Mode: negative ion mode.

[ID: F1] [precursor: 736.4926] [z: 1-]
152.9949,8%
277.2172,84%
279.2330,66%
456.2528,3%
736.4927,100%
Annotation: C41H71NO8P-; most likely C41H72NO8P as [M-H]-. No structure assigned. Class: Glycerophospholipids. Observed at 553 s. Collision energy 21.5.
Annotated peaks: 736.4927 C41H71NO8P- precursor; 279.2330 C18H31O2-; 277.2172 C18H29O2-; 152.9949 C3H6O5P-

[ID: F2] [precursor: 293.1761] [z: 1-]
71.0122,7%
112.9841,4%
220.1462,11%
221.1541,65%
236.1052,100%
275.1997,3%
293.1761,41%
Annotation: C17H25O4-; most likely C17H26O4 as [M-H]-. No structure assigned. Observed at 541 s. Collision energy 21.5.
Annotated peaks: 293.1761 C17H25O4- precursor; 236.1052 C13H16O4-•; 221.1541 C14H21O2- loss of C3H4O2; 220.1462 C14H20O2-•
Ranked candidates for C17H26O4 [M-H]-: 37% CC(C)(C)C1=CC(O)(CCC(=O)O)C=C(C(C)(C)C)C1=O; 4% CCOC(=O)C1=CC(O)(C(C)(C)C)C(=O)C(C(C)(C)C)=C1; 4% (3,5-ditert-butyl-4-hydroxyphenyl) 3-hydroxypropanoate, CC(C)(C)c1cc(OC(=O)CCO)cc(C(C)(C)C)c1O; 55% not listed

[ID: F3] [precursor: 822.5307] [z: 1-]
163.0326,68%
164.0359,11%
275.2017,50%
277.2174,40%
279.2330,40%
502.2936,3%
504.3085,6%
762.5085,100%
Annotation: Level 3: PC 36:6 | C44H76NO8P | [M+HCOO]-. Observed at 601 s. Collision energy 21.5.
Annotated peaks: 762.5085 C43H73NO8P- loss of C2H4O2; 504.3085 C25H47NO7P-; 279.2330 C18H31O2-; 277.2174 C18H29O2-; 275.2017 C18H27O2-

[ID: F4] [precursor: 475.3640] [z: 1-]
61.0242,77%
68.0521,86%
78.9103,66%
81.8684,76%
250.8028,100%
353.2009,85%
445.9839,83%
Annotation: No annotation. Observed at 548 s. Collision energy 21.5.

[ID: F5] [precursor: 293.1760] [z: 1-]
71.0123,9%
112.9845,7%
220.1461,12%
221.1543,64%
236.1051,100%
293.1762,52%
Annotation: C17H25O4-; most likely C17H26O4 as [M-H]-. No structure assigned. Observed at 552 s. Collision energy 21.5.
Annotated peaks: 293.1762 C17H25O4- precursor; 236.1051 C13H16O4-•; 221.1543 C14H21O2- loss of C3H4O2; 220.1461 C14H20O2-•
Ranked candidates for C17H26O4 [M-H]-: 37% CC(C)(C)C1=CC(O)(CCC(=O)O)C=C(C(C)(C)C)C1=O; 4% CCOC(=O)C1=CC(O)(C(C)(C)C)C(=O)C(C(C)(C)C)=C1; 4% (3,5-ditert-butyl-4-hydroxyphenyl) 3-hydroxypropanoate, CC(C)(C)c1cc(OC(=O)CCO)cc(C(C)(C)C)c1O; 55% not listed

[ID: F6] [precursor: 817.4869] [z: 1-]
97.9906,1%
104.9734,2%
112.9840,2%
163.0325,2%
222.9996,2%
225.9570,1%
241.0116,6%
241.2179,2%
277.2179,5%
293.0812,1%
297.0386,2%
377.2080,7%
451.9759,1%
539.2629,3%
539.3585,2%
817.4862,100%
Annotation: Head-group and chain ions give phosphatidylinositol: PI 15:0_18:3, C42H75O13P, [M-H]-. Observed at 604 s. Collision energy 21.5.
Annotated peaks: 817.4862 C42H74O13P- precursor; 539.3585 C30H51O8-; 539.2629 C24H44O11P-; 297.0386 C9H14O9P-; 293.0812 C18H13O4-; 277.2179 C18H29O2-; 241.2179 C15H29O2-; 241.0116 C6H10O8P-

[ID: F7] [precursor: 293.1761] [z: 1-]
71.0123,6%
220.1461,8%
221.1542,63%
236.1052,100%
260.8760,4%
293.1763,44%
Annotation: The ion is C17H25O4-. Observed at 609 s. Collision energy 21.5.
Annotated peaks: 293.1763 C17H25O4- precursor; 236.1052 C13H16O4-•; 221.1542 C14H21O2- loss of C3H4O2

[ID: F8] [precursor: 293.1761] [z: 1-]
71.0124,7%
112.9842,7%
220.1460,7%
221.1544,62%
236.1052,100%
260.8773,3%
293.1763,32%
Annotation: C17H25O4-; most likely C17H26O4 as [M-H]-. No structure assigned. Observed at 575 s. Collision energy 21.5.
Annotated peaks: 293.1763 C17H25O4- precursor; 236.1052 C13H16O4-•; 221.1544 C14H21O2- loss of C3H4O2
Ranked candidates for C17H26O4 [M-H]-: 37% CC(C)(C)C1=CC(O)(CCC(=O)O)C=C(C(C)(C)C)C1=O; 4% CCOC(=O)C1=CC(O)(C(C)(C)C)C(=O)C(C(C)(C)C)=C1; 4% (3,5-ditert-butyl-4-hydroxyphenyl) 3-hydroxypropanoate, CC(C)(C)c1cc(OC(=O)CCO)cc(C(C)(C)C)c1O; 55% not listed

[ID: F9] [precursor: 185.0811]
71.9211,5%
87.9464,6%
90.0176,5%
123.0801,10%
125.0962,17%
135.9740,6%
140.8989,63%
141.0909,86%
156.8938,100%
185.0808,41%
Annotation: No annotation. Observed at 600 s. Collision energy 21.5.

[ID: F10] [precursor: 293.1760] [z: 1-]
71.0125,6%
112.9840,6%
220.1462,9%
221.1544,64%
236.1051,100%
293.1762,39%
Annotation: C17H25O4-; most likely C17H26O4 as [M-H]-. No structure assigned. Observed at 598 s. Collision energy 21.5.
Annotated peaks: 293.1762 C17H25O4- precursor; 236.1051 C13H16O4-•; 221.1544 C14H21O2- loss of C3H4O2
Ranked candidates for C17H26O4 [M-H]-: 37% CC(C)(C)C1=CC(O)(CCC(=O)O)C=C(C(C)(C)C)C1=O; 4% CCOC(=O)C1=CC(O)(C(C)(C)C)C(=O)C(C(C)(C)C)=C1; 4% (3,5-ditert-butyl-4-hydroxyphenyl) 3-hydroxypropanoate, CC(C)(C)c1cc(OC(=O)CCO)cc(C(C)(C)C)c1O; 55% not listed

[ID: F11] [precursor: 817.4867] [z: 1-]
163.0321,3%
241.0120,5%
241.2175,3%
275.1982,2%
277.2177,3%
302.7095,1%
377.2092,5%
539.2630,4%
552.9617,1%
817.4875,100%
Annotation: Lipid: PI 15:0_18:3 (C42H75O13P, [M-H]-). Observed at 630 s. Collision energy 21.5.
Annotated peaks: 817.4875 C42H74O13P- precursor; 539.2630 C24H44O11P-; 377.2092 C18H34O6P-; 277.2177 C18H29O2-; 241.2175 C15H29O2-; 241.0120 C6H10O8P-

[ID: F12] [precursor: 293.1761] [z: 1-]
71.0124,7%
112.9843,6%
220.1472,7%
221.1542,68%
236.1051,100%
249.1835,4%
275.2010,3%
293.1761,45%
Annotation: C17H25O4-; most likely C17H26O4 as [M-H]-. No structure assigned. Observed at 586 s. Collision energy 21.5.
Annotated peaks: 293.1761 C17H25O4- precursor; 236.1051 C13H16O4-•; 221.1542 C14H21O2- loss of C3H4O2
Ranked candidates for C17H26O4 [M-H]-: 37% CC(C)(C)C1=CC(O)(CCC(=O)O)C=C(C(C)(C)C)C1=O; 4% CCOC(=O)C1=CC(O)(C(C)(C)C)C(=O)C(C(C)(C)C)=C1; 4% (3,5-ditert-butyl-4-hydroxyphenyl) 3-hydroxypropanoate, CC(C)(C)c1cc(OC(=O)CCO)cc(C(C)(C)C)c1O; 55% not listed

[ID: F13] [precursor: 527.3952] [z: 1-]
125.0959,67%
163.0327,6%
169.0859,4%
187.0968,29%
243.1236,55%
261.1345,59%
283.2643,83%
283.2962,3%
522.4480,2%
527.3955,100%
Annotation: The ion is C30H55O7-. Class: Glycerolipids. Observed at 535 s. Collision energy 21.5.
Annotated peaks: 527.3955 C30H55O7- precursor; 283.2643 C18H35O2-; 261.1345 C12H21O6-; 243.1236 C12H19O5-; 187.0968 C9H15O4-

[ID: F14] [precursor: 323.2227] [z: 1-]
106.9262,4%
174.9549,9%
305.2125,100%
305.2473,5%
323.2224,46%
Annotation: The ion is C19H31O4-. Observed at 589 s. Collision energy 21.5.
Annotated peaks: 323.2224 C19H31O4- precursor; 305.2125 C19H29O3- loss of H2O

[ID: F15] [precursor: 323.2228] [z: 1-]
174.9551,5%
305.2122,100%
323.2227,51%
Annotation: The ion is C19H31O4-. Observed at 571 s. Collision energy 21.5.
Annotated peaks: 323.2227 C19H31O4- precursor; 305.2122 C19H29O3- loss of H2O

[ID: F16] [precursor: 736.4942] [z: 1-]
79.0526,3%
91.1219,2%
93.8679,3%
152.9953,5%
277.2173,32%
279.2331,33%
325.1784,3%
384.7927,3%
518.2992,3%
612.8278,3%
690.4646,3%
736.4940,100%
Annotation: C41H71NO8P-; most likely C41H72NO8P as [M-H]-. No structure assigned. Class: Glycerophospholipids. Observed at 577 s. Collision energy 21.5.
Annotated peaks: 736.4940 C41H71NO8P- precursor; 325.1784 C14H30O6P-; 279.2331 C18H31O2-; 277.2173 C18H29O2-; 152.9953 C3H6O5P-

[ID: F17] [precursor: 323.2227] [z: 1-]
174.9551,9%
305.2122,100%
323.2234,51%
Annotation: The ion is C19H31O4-. Observed at 602 s. Collision energy 21.5.
Annotated peaks: 323.2234 C19H31O4- precursor; 305.2122 C19H29O3- loss of H2O

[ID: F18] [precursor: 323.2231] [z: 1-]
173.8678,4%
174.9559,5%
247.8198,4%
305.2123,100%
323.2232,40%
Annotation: The ion is C19H31O4-. Observed at 558 s. Collision energy 21.5.
Annotated peaks: 323.2232 C19H31O4- precursor; 305.2123 C19H29O3- loss of H2O

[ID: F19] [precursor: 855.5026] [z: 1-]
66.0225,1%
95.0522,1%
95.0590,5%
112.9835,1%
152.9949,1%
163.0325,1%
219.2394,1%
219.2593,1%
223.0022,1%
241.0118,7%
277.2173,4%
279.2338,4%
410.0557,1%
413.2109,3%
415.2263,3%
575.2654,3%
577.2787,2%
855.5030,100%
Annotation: Fragments are those of a phosphatidylinositol. Mass fits PI 18:2_18:3, C45H77O13P, as [M-H]-. Double-bond positions are not determined. Observed at 606 s. Collision energy 21.5.
Annotated peaks: 855.5030 C45H76O13P- precursor; 577.2787 C27H46O11P-; 415.2263 C21H36O6P-; 279.2338 C18H31O2-; 277.2173 C18H29O2-; 241.0118 C6H10O8P-; 223.0022 C6H8O7P-; 152.9949 C3H6O5P-

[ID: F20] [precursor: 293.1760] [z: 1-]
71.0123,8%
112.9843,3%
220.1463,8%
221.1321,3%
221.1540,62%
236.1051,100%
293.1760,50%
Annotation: The ion is C17H25O4-. Observed at 620 s. Collision energy 21.5.
Annotated peaks: 293.1760 C17H25O4- precursor; 236.1051 C13H16O4-•; 221.1540 C14H21O2- loss of C3H4O2

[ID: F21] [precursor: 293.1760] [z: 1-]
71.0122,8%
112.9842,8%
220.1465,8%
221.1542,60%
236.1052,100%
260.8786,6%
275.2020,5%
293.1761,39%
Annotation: C17H25O4-; most likely C17H26O4 as [M-H]-. No structure assigned. Observed at 564 s. Collision energy 21.5.
Annotated peaks: 293.1761 C17H25O4- precursor; 236.1052 C13H16O4-•; 221.1542 C14H21O2- loss of C3H4O2
Ranked candidates for C17H26O4 [M-H]-: 37% CC(C)(C)C1=CC(O)(CCC(=O)O)C=C(C(C)(C)C)C1=O; 4% CCOC(=O)C1=CC(O)(C(C)(C)C)C(=O)C(C(C)(C)C)=C1; 4% (3,5-ditert-butyl-4-hydroxyphenyl) 3-hydroxypropanoate, CC(C)(C)c1cc(OC(=O)CCO)cc(C(C)(C)C)c1O; 55% not listed

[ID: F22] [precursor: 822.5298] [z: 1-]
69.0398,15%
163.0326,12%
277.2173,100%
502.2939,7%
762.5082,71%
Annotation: phosphatidylcholine; PC 18:3_18:3; C44H76NO8P; [M+HCOO]-. Observed at 623 s. Collision energy 21.5.
Annotated peaks: 762.5082 C43H73NO8P- loss of C2H4O2; 502.2939 C25H45NO7P-; 277.2173 C18H29O2-

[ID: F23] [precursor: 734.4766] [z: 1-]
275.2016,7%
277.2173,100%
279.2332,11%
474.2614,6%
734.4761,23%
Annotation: [M-H]- of PE 18:3_18:3, C41H70NO8P (rule-based lipid annotation). Observed at 625 s. Collision energy 21.5.
Annotated peaks: 734.4761 C41H69NO8P- precursor; 474.2614 C23H41NO7P-; 279.2332 C18H31O2-; 277.2173 C18H29O2-; 275.2016 C18H27O2-

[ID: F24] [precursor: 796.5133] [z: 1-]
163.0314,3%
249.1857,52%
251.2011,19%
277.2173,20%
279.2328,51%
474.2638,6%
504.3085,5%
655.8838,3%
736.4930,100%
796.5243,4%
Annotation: Level 3: PC 34:5 | C42H74NO8P | [M+HCOO]-. Observed at 596 s. Collision energy 21.5.
Annotated peaks: 736.4930 C41H71NO8P- loss of C2H4O2; 504.3085 C25H47NO7P-; 474.2638 C23H41NO7P-; 279.2328 C18H31O2-; 277.2173 C18H29O2-; 251.2011 C16H27O2-; 249.1857 C16H25O2-

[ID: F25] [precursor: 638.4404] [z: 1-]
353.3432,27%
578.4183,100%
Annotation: Fragments are those of a lysophosphatidylcholine. Mass fits LPC 23:0, C31H64NO7P, as [M+HCOO]-. Branching and the place of the chain on the backbone are not determined. Observed at 612 s. Collision energy 21.5.
Annotated peaks: 578.4183 C30H61NO7P- loss of C2H4O2; 353.3432 C23H45O2-

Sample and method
Sample origin: Solanum lycopersicum
Acquired on: Thermo Q Exactive Plus Orbitrap
Preparation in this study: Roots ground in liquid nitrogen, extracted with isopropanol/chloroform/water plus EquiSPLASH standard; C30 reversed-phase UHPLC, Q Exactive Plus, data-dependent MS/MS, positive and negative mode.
Sample: strain: Moneymaker; treatment: control (no waterlogging); extract: isopropanol/chloroform/methanol lipid extraction; material: roots; method: C30 reversed phase, negative mode
Title: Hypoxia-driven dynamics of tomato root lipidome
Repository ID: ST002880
